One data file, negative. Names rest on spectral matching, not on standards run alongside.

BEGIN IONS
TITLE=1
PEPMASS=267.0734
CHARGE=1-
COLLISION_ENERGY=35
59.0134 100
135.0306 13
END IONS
C10H11N4O5-; most likely C10H12N4O5 as [M-H]-. No structure assigned. Eluted at 198 s.
Peak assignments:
- m/z 135.0306 C5H3N4O-
- m/z 59.0134 C2H3O2-
Possible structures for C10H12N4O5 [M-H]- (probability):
- Inosine, O=c1nc[nH]c2c1ncn2C1OC(CO)C(O)C1O 0.31
- O=C1N=CN=C2C1C=NN2C1OC(CO)C(O)C1O 0.10
- 2-(hydroxymethyl)-5-(7H-purin-6-yloxy)oxolane-3,4-diol, OCC1OC(Oc2ncnc3nc[nH]c23)C(O)C1O 0.08
- 2-(hydroxymethyl)-5-purin-9-yloxyoxolane-3,4-diol, OCC1OC(On2cnc3cncnc32)C(O)C1O 0.06
- not listed 0.45

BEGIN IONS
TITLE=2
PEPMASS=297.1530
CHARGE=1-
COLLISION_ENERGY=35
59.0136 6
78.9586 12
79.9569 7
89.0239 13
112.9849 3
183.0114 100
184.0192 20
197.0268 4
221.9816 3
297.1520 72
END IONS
C16H25O3S-; most likely C16H26O3S as [M-H]-. No structure assigned. Eluted at 198 s.
Peak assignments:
- m/z 297.1520 C16H25O3S- (precursor)
- m/z 184.0192 C8H8O3S-•
- m/z 183.0114 C8H7O3S-
- m/z 89.0239 C3H5O3-
- m/z 59.0136 C2H3O2-
Possible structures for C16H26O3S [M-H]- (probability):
- 4-decan-3-ylbenzenesulfonic acid, CCCCCCCC(CC)c1ccc(S(=O)(=O)O)cc1 0.11
- 4-decan-2-ylbenzenesulfonic acid, CCCCCCCCC(C)c1ccc(S(=O)(=O)O)cc1 0.07
- 4-decylbenzenesulfonic acid, CCCCCCCCCCc1ccc(S(=O)(=O)O)cc1 0.05
- 4-decan-5-ylbenzenesulfonic acid, CCCCCC(CCCC)c1ccc(S(=O)(=O)O)cc1 0.04
- C10-LAS, CCCCCCC(CCC)c1ccc(S(=O)(=O)O)cc1 0.04
- not listed 0.69

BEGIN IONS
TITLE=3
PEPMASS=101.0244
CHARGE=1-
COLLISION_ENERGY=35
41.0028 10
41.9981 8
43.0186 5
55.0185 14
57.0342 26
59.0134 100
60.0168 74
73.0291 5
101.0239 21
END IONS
Ion formula C4H5O3-; adduct and structure open. Eluted at 198 s.
Peak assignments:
- m/z 101.0239 C4H5O3- (precursor)
- m/z 73.0291 C3H5O2- (loss of CO)
- m/z 59.0134 C2H3O2- (loss of C2H2O)
- m/z 57.0342 C3H5O- (loss of CO2)
- m/z 55.0185 C3H3O- (loss of CH2O2)
- m/z 43.0186 C2H3O- (loss of C2H2O2)
- m/z 41.0028 C2HO- (loss of C2H4O2)

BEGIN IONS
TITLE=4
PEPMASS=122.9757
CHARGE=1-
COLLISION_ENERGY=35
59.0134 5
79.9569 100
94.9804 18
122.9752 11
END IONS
C2H3O4S-; most likely C2H4O4S as [M-H]-. No structure assigned. Eluted at 198 s.
Peak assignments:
- m/z 122.9752 C2H3O4S- (precursor)
- m/z 94.9804 CH3O3S- (loss of CO)
- m/z 59.0134 C2H3O2- (loss of O2S)
Possible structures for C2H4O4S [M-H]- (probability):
- Sulfoacetaldehyde, O=CCS(=O)(=O)O 0.48
- oxirane-2-sulfonic acid, O=S(=O)(O)C1CO1 0.04
- not listed 0.48

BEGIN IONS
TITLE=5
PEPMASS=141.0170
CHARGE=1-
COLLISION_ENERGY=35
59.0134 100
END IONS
Ion formula C4H6NaO4-; adduct and structure open. This ion alone may not settle the call. Eluted at 199 s.
Peak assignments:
- m/z 59.0134 C2H3O2- (loss of C2H3NaO2)

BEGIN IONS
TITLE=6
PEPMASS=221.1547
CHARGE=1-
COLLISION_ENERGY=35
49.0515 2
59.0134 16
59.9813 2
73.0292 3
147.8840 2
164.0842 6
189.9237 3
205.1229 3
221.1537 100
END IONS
C14H21O2-; most likely C14H22O2 as [M-H]-. No structure assigned. Eluted at 200 s.
Peak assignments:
- m/z 221.1537 C14H21O2- (precursor)
- m/z 205.1229 C13H17O2- (loss of CH4)
- m/z 164.0842 C10H12O2-•
- m/z 73.0292 C3H5O2-
- m/z 59.0134 C2H3O2-
Possible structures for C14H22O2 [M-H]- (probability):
- 2,5-Di-tert-butylhydroquinone, CC(C)(C)c1cc(O)c(C(C)(C)C)cc1O 0.33
- 2,6-Di-tert-butylhydroquinone, CC(C)(C)c1cc(O)cc(C(C)(C)C)c1O 0.14
- not listed 0.53

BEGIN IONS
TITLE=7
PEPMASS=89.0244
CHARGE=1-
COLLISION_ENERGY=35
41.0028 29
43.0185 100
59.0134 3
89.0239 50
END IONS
Ion formula C3H5O3-; adduct and structure open. Eluted at 200 s.
Peak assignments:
- m/z 89.0239 C3H5O3- (precursor)
- m/z 43.0185 C2H3O- (loss of CH2O2)
- m/z 41.0028 C2HO- (loss of CH4O2)

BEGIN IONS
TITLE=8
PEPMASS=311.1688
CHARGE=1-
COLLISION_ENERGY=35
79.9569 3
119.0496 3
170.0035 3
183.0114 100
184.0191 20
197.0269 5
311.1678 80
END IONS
C17H27O3S-; most likely C17H28O3S as [M-H]-. No structure assigned. Eluted at 201 s.
Peak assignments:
- m/z 311.1678 C17H27O3S- (precursor)
- m/z 197.0269 C9H9O3S-
- m/z 184.0191 C8H8O3S-•
- m/z 183.0114 C8H7O3S-
Possible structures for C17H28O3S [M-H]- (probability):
- 4-undecan-3-ylbenzenesulfonic acid, CCCCCCCCC(CC)c1ccc(S(=O)(=O)O)cc1 0.13
- 4-undecan-6-ylbenzenesulfonic acid, CCCCCC(CCCCC)c1ccc(S(=O)(=O)O)cc1 0.11
- C11-LAS, CCCCCCC(CCCC)c1ccc(S(=O)(=O)O)cc1 0.07
- 4-undecan-2-ylbenzenesulfonic acid, CCCCCCCCCC(C)c1ccc(S(=O)(=O)O)cc1 0.07
- not listed 0.62

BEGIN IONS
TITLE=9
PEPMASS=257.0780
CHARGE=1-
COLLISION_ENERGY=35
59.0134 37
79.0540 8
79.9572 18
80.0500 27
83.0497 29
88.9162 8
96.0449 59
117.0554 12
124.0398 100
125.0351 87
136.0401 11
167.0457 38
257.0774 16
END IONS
[M-H]- of C10H14N2O6. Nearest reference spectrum 5-Methyluridine, Cc1cn(C2OC(CO)C(O)C2O)c(=O)[nH]c1=O; the fit is partial, so an isomer is as likely. Eluted at 201 s.
Peak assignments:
- m/z 257.0774 C10H13N2O6- (precursor)
- m/z 167.0457 C7H7N2O3- (loss of C3H6O3)
- m/z 136.0401 C7H6NO2-
- m/z 125.0351 C5H5N2O2-
- m/z 124.0398 C6H6NO2-
- m/z 96.0449 C5H6NO-
- m/z 80.0500 C5H6N-
- m/z 59.0134 C2H3O2-

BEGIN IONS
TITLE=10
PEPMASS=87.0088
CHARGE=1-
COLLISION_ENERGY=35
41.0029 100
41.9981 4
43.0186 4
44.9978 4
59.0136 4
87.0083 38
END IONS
Ion formula C3H3O3-; adduct and structure open. Eluted at 202 s.
Peak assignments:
- m/z 44.9978 CHO2- (loss of C2H2O)
- m/z 41.0029 C2HO- (loss of CH2O2)

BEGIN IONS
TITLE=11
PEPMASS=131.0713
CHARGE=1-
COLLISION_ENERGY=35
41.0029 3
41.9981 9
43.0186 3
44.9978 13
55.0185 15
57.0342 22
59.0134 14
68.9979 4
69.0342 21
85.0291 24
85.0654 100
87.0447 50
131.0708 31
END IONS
Ion formula C6H11O3-; adduct and structure open. Eluted at 202 s.
Peak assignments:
- m/z 131.0708 C6H11O3- (precursor)
- m/z 87.0447 C4H7O2- (loss of C2H4O)
- m/z 85.0654 C5H9O- (loss of CH2O2)
- m/z 85.0291 C4H5O2- (loss of C2H6O)
- m/z 69.0342 C4H5O- (loss of C2H6O2)
- m/z 68.9979 C3HO2- (loss of C3H10O)
- m/z 59.0134 C2H3O2- (loss of C4H8O)
- m/z 57.0342 C3H5O- (loss of C3H6O2)
- m/z 55.0185 C3H3O- (loss of C3H8O2)
- m/z 44.9978 CHO2- (loss of C5H10O)

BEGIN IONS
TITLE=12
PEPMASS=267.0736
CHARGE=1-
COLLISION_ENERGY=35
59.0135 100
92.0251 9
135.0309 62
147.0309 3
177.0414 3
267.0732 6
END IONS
C10H11N4O5-; most likely C10H12N4O5 as [M-H]-. No structure assigned. Eluted at 203 s.
Peak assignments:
- m/z 267.0732 C10H11N4O5- (precursor)
- m/z 135.0309 C5H3N4O-
- m/z 92.0251 C4H2N3-
- m/z 59.0135 C2H3O2-
Possible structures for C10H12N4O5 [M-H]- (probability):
- Inosine, O=c1nc[nH]c2c1ncn2C1OC(CO)C(O)C1O 0.31
- O=C1N=CN=C2C1C=NN2C1OC(CO)C(O)C1O 0.10
- 2-(hydroxymethyl)-5-(7H-purin-6-yloxy)oxolane-3,4-diol, OCC1OC(Oc2ncnc3nc[nH]c23)C(O)C1O 0.08
- 2-(hydroxymethyl)-5-purin-9-yloxyoxolane-3,4-diol, OCC1OC(On2cnc3cncnc32)C(O)C1O 0.06
- not listed 0.45

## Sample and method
Species: Homo sapiens
Instrument: Thermo Orbitrap Fusion Lumos Tribrid
Study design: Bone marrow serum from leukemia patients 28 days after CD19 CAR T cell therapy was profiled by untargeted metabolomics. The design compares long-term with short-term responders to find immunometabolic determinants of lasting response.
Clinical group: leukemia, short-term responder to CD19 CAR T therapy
Time: day 28 after CAR T infusion
Method: HILIC negative
Material: bone marrow serum
Treatment: CD19 CAR T cell therapy
Dataset: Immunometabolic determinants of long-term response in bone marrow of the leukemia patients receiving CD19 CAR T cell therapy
